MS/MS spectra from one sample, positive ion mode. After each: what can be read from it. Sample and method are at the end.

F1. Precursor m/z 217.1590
m/z=55.0549; rel=265; label=C4H7+ loss of C11H14O / m/z=67.0548; rel=747; label=C5H7+ loss of C10H14O / m/z=69.0705; rel=324; label=C5H9+ loss of C10H12O / m/z=73.0473; rel=603 / m/z=79.0548; rel=468; label=C6H7+ loss of C9H14O / m/z=81.0703; rel=999; label=C6H9+ loss of C9H12O / m/z=83.0860; rel=205; label=C6H11+ loss of C9H10O / m/z=91.0542; rel=260; label=C7H7+ loss of C8H14O / m/z=91.0581; rel=269 / m/z=93.0702; rel=636; label=C7H9+ loss of C8H12O / m/z=95.0858; rel=903; label=C7H11+ loss of C8H10O / m/z=105.0702; rel=343; label=C8H9+ loss of C7H12O / m/z=107.0857; rel=539; label=C8H11+ loss of C7H10O / m/z=109.1014; rel=454; label=C8H13+ loss of C7H8O / m/z=119.0856; rel=279; label=C9H11+ loss of C6H10O / m/z=121.1013; rel=521; label=C9H13+ loss of C6H8O / m/z=123.1169; rel=215; label=C9H15+ loss of C6H6O / m/z=135.1168; rel=327; label=C10H15+ loss of C5H6O
Assignment: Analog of b-Caryophyllene oxide (C=C1CCC2OC2(C)CCC2C1CC2(C)C); mass difference -4.0313, -H4. So [M+H]+ of C15H20O. Reads as four fewer hydrogens (two more double bonds or rings). The scaffold is a hypothesis. Elutes at 8 s.

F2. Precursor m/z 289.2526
m/z=57.0705; rel=502; label=C4H9+ / m/z=67.0548; rel=842; label=C5H7+ / m/z=79.0547; rel=546; label=C6H7+ / m/z=81.0704; rel=991; label=C6H9+ / m/z=91.0546; rel=512; label=C7H7+ loss of C13H26O / m/z=93.0703; rel=767; label=C7H9+ loss of C13H24O / m/z=95.0859; rel=931; label=C7H11+ loss of C13H22O / m/z=105.0702; rel=999; label=C8H9+ loss of C12H24O / m/z=107.0857; rel=521; label=C8H11+ loss of C12H22O / m/z=109.1012; rel=537; label=C8H13+ loss of C12H20O / m/z=121.1014; rel=561; label=C9H13+ loss of C11H20O / m/z=131.0856; rel=442; label=C10H11+ loss of C10H22O / m/z=133.1014; rel=481; label=C10H13+ loss of C10H20O / m/z=135.1165; rel=538; label=C10H15+ loss of C10H18O / m/z=147.1169; rel=392; label=C11H15+ loss of C9H18O / m/z=287.2365; rel=412 / m/z=287.2727; rel=637 / m/z=289.2510; rel=478; label=C20H33O+ (precursor)
Assignment: The ion is C20H33O+. (p = 1.00). Elutes at 10 s.

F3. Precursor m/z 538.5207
m/z=57.0706; rel=213; label=C4H9+ / m/z=60.0450; rel=77 / m/z=67.0548; rel=54; label=C5H7+ / m/z=71.0861; rel=90 / m/z=79.0546; rel=50 / m/z=81.0705; rel=72; label=C6H9+ / m/z=82.0655; rel=208; label=C5H8N+ / m/z=85.1016; rel=55 / m/z=95.0860; rel=70; label=C7H11+ / m/z=97.1015; rel=57 / m/z=109.1011; rel=44 / m/z=252.2698; rel=47; label=C17H34N+ / m/z=264.2679; rel=999; label=C18H34N+ / m/z=265.2715; rel=169 / m/z=282.2772; rel=53 / m/z=520.5087; rel=50 / m/z=522.5120; rel=53 / m/z=538.5162; rel=61; label=C34H68NO3+ (precursor)
Assignment: C34H67NO3, [M+H]+: Cer 18:1;O2/16:0 or an isomer (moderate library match). Belongs to ceramide. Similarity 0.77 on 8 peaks. Elutes at 10 s.

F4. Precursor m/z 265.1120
m/z=60.0814; rel=50; label=C3H10N+ / m/z=70.0657; rel=129; label=C4H8N+ loss of C8H9N3OS / m/z=81.0452; rel=109; label=C4H5N2+ loss of C8H12N2OS / m/z=84.0812; rel=107; label=C5H10N+ loss of C7H7N3OS / m/z=90.0553; rel=82 / m/z=102.0916; rel=64; label=C5H12NO+ loss of C7H5N3S / m/z=104.1073; rel=956 / m/z=105.1105; rel=51 / m/z=112.8958; rel=46 / m/z=118.0864; rel=74 / m/z=122.0713; rel=999; label=C6H8N3+ loss of C6H9NOS / m/z=123.0749; rel=54 / m/z=132.0767; rel=267 / m/z=134.0325; rel=97 / m/z=134.1175; rel=182 / m/z=144.0476; rel=274; label=C6H10NOS+ loss of C6H7N3 / m/z=246.1336; rel=31 / m/z=263.1595; rel=49
Assignment: The ion is C12H17N4OS+. Class: Diazines. (p = 1.00). Elutes at 19 s.

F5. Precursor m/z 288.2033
m/z=60.0450; rel=68; label=C2H6NO+ / m/z=60.0563; rel=111 / m/z=70.0657; rel=999; label=C4H8N+ / m/z=72.0813; rel=235; label=C4H10N+ / m/z=74.0606; rel=85; label=C3H8NO+ / m/z=84.0448; rel=173; label=C4H6NO+ / m/z=84.0812; rel=369; label=C5H10N+ / m/z=86.0968; rel=261; label=C5H12N+ / m/z=97.0287; rel=70; label=C5H5O2+ loss of C7H21N5O / m/z=98.0604; rel=75; label=C5H8NO+ loss of C7H18N4O2 / m/z=110.0714; rel=87; label=C5H8N3+ loss of C7H18N2O3 / m/z=112.0507; rel=240; label=C4H6N3O+ loss of C8H20N2O2 / m/z=112.0872; rel=88; label=C5H10N3+ loss of C7H16N2O3 / m/z=116.0707; rel=98; label=C5H10NO2+ loss of C7H16N4O / m/z=129.1022; rel=174; label=C6H13N2O+ loss of C6H13N3O2 / m/z=136.0618; rel=194; label=C5H6N5+ loss of C7H20O3 / m/z=175.1191; rel=199; label=C6H15N4O2+ loss of C6H11NO / m/z=288.2027; rel=500; label=C12H26N5O3+ (precursor)
Assignment: C12H26N5O3+; most likely C12H25N5O3 as [M+H]+. No structure assigned. Class: Carboxylic acids and derivatives. (p = 0.84). Elutes at 33 s.

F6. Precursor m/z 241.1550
m/z=55.0549; rel=80; label=C4H7+ loss of C8H14N2O3 / m/z=58.0658; rel=162; label=C3H8N+ loss of C9H13NO3 / m/z=67.0548; rel=79; label=C5H7+ loss of C7H14N2O3 / m/z=69.0704; rel=69; label=C5H9+ loss of C7H12N2O3 / m/z=70.0657; rel=254; label=C4H8N+ loss of C8H13NO3 / m/z=72.0813; rel=999; label=C4H10N+ loss of C8H11NO3 / m/z=81.0704; rel=81; label=C6H9+ loss of C6H12N2O3 / m/z=82.0656; rel=251; label=C5H8N+ loss of C7H13NO3 / m/z=84.0448; rel=101; label=C4H6NO+ loss of C8H15NO2 / m/z=84.0812; rel=392; label=C5H10N+ loss of C7H11NO3 / m/z=86.0968; rel=94; label=C5H12N+ loss of C7H9NO3 / m/z=95.0858; rel=68; label=C7H11+ loss of C5H10N2O3 / m/z=98.9845; rel=71 / m/z=110.0715; rel=71 / m/z=128.0706; rel=147; label=C6H10NO2+ loss of C6H11NO / m/z=179.1542; rel=109; label=C11H19N2+ loss of CH2O3 / m/z=223.1439; rel=118; label=C12H19N2O2+ loss of H2O / m/z=241.1542; rel=937; label=C12H21N2O3+ (precursor)
Assignment: The ion is C12H21N2O3+. (p = 0.96). Elutes at 36 s.

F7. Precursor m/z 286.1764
m/z=55.0549; rel=99; label=C4H7+ / m/z=57.0706; rel=90; label=C4H9+ / m/z=69.0704; rel=91; label=C5H9+ / m/z=70.0658; rel=999; label=C4H8N+ / m/z=71.0861; rel=74; label=C5H11+ / m/z=72.0813; rel=278; label=C4H10N+ / m/z=84.0449; rel=138; label=C4H6NO+ / m/z=84.0812; rel=319; label=C5H10N+ / m/z=86.0969; rel=275; label=C5H12N+ / m/z=95.0859; rel=77; label=C7H11+ loss of C6H13N3O4 / m/z=105.0701; rel=115; label=C8H9+ loss of C5H15N3O4 / m/z=110.0715; rel=89; label=C5H8N3+ loss of C8H16O4 / m/z=113.0598; rel=115; label=C6H9O2+ loss of C7H15N3O2 / m/z=116.0711; rel=71; label=C5H10NO2+ loss of C8H14N2O2 / m/z=129.1024; rel=118; label=C6H13N2O+ loss of C7H11NO3 / m/z=131.0863; rel=71; label=C10H11+ loss of C3H13N3O4 / m/z=269.2262; rel=86 / m/z=284.2942; rel=132
Assignment: C13H24N3O4+; most likely C13H23N3O4 as [M+H]+. No structure assigned. Class: Carboxylic acids and derivatives. (p = 0.98). Elutes at 52 s.

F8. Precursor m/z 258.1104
m/z=57.0706; rel=50; label=C4H9+ / m/z=60.0814; rel=90; label=C3H10N+ loss of C7H11KO4 / m/z=69.0705; rel=33 / m/z=70.0657; rel=141; label=C4H8N+ loss of C6H13KO4 / m/z=72.0812; rel=43; label=C4H10N+ loss of C6H11KO4 / m/z=84.0448; rel=47; label=C4H6NO+ loss of C6H15KO3 / m/z=84.0812; rel=102; label=C5H10N+ loss of C5H11KO4 / m/z=86.0968; rel=268; label=C5H12N+ loss of C5H9KO4 / m/z=95.0858; rel=30 / m/z=104.1072; rel=999; label=C5H14NO+ loss of C5H7KO3 / m/z=105.1105; rel=44 / m/z=124.9998; rel=220; label=C4H6KO2+ loss of C6H15NO2 / m/z=129.1020; rel=31 / m/z=184.0731; rel=95; label=C7H15KNO2+ loss of C3H6O2 / m/z=198.1128; rel=34 / m/z=199.0533; rel=53 / m/z=256.2628; rel=135 / m/z=258.1090; rel=233; label=C10H21KNO4+ (precursor)
Assignment: Formula only (level 4): C10H21NO4, [M+K]+. Elutes at 59 s.

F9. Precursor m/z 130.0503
m/z=55.0549; rel=18 / m/z=56.0502; rel=41; label=C3H6N+ loss of C2H2O3 / m/z=56.9655; rel=16 / m/z=57.0454; rel=24 / m/z=69.0705; rel=57 / m/z=72.0814; rel=17 / m/z=82.0656; rel=81 / m/z=84.0449; rel=999; label=C4H6NO+ loss of CH2O2 / m/z=84.0812; rel=172 / m/z=85.0482; rel=54 / m/z=86.0605; rel=26 / m/z=86.0968; rel=957 / m/z=87.0559; rel=17 / m/z=90.0553; rel=389 / m/z=97.0081; rel=18 / m/z=112.1122; rel=36 / m/z=128.0706; rel=38 / m/z=130.0499; rel=135; label=C5H8NO3+ (precursor)
Assignment: The ion is C5H8NO3+. Class: Carboxylic acids and derivatives. May be an in-source fragment. (p = 1.00). Elutes at 62 s.

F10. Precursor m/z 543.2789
m/z=70.0657; rel=999; label=C4H8N+ / m/z=71.0692; rel=19 / m/z=72.0813; rel=164; label=C4H10N+ / m/z=84.0447; rel=84; label=C4H6NO+ / m/z=84.0812; rel=134; label=C5H10N+ / m/z=86.0967; rel=25 / m/z=110.0716; rel=63; label=C5H8N3+ / m/z=129.1022; rel=30 / m/z=133.0608; rel=50; label=C4H9N2O3+ / m/z=136.0619; rel=19 / m/z=169.1333; rel=188; label=C9H17N2O+ / m/z=184.0735; rel=22 / m/z=197.1280; rel=137 / m/z=232.1287; rel=26 / m/z=312.1543; rel=57 / m/z=329.1815; rel=231 / m/z=330.1851; rel=30 / m/z=411.2213; rel=23
Assignment: C23H39N6O9+; most likely C23H38N6O9 as [M+H]+. No structure assigned. Class: Polypeptides. (p = 0.97). Elutes at 116 s.
Ranked candidates for C23H38N6O9 [M+H]+: 0.15 CC(C)C(N)C(=O)NC(CC(=O)O)C(=O)N1CCCC1C(=O)NC(C(=O)NC(CC(N)=O)C(=O)O)C(C)C (in silico) | 0.85 not listed

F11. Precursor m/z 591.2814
m/z=56.0502; rel=75; label=C3H6N+ / m/z=60.0451; rel=37 / m/z=70.0657; rel=999; label=C4H8N+ / m/z=71.0690; rel=46 / m/z=72.0814; rel=305; label=C4H10N+ / m/z=84.0449; rel=129; label=C4H6NO+ / m/z=84.0813; rel=320; label=C5H10N+ / m/z=86.0969; rel=370; label=C5H12N+ / m/z=98.0604; rel=36 / m/z=102.0553; rel=54; label=C4H8NO2+ / m/z=104.0532; rel=50 / m/z=110.0715; rel=161; label=C5H8N3+ / m/z=116.0708; rel=36 / m/z=120.0809; rel=90; label=C8H10N+ / m/z=127.0867; rel=37 / m/z=129.1023; rel=225; label=C6H13N2O+ / m/z=185.0919; rel=47; label=C8H13N2O3+ / m/z=213.0870; rel=45; label=C9H13N2O4+
Assignment: The ion is C27H39N6O9+. (p = 0.95). Elutes at 138 s.

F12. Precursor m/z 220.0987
m/z=68.0501; rel=85; label=C4H6N+ loss of C8H8O3 / m/z=79.0547; rel=205; label=C6H7+ loss of C6H7NO3 / m/z=84.0812; rel=169; label=C5H10N+ loss of C7H4O3 / m/z=91.0545; rel=215; label=C7H7+ loss of C5H7NO3 / m/z=93.0702; rel=88; label=C7H9+ loss of C5H5NO3 / m/z=103.0545; rel=221; label=C8H7+ loss of C4H7NO3 / m/z=105.0701; rel=999; label=C8H9+ loss of C4H5NO3 / m/z=107.0493; rel=189; label=C7H7O+ loss of C5H7NO2 / m/z=120.0808; rel=263; label=C8H10N+ loss of C4H4O3 / m/z=129.0698; rel=185; label=C10H9+ loss of C2H5NO3 / m/z=130.0650; rel=162; label=C9H8N+ loss of C3H6O3 / m/z=146.0960; rel=176; label=C10H12N+ loss of C2H2O3 / m/z=156.0807; rel=192; label=C11H10N+ loss of CH2O2 + H2O / m/z=161.0596; rel=99; label=C10H9O2+ loss of C2H5NO / m/z=162.0545; rel=94; label=C9H8NO2+ loss of C3H6O / m/z=174.0912; rel=930; label=C11H12NO+ loss of CH2O2 / m/z=175.0952; rel=98 / m/z=220.0964; rel=927; label=C12H14NO3+ (precursor)
Assignment: The ion is C12H14NO3+. Class: Carboxylic acids and derivatives. (p = 0.99). Elutes at 142 s.

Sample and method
Organism or sample type: Mus musculus
Mass spectrometer: Q Exactive Plus
Study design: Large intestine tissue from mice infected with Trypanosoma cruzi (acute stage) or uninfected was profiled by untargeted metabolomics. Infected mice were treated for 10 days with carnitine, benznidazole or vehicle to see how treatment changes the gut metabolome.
Treatment: none (uninfected)
Material: large intestine tissue
Health: uninfected
Intestine segment position: B
Time: 10 days of treatment
Dataset: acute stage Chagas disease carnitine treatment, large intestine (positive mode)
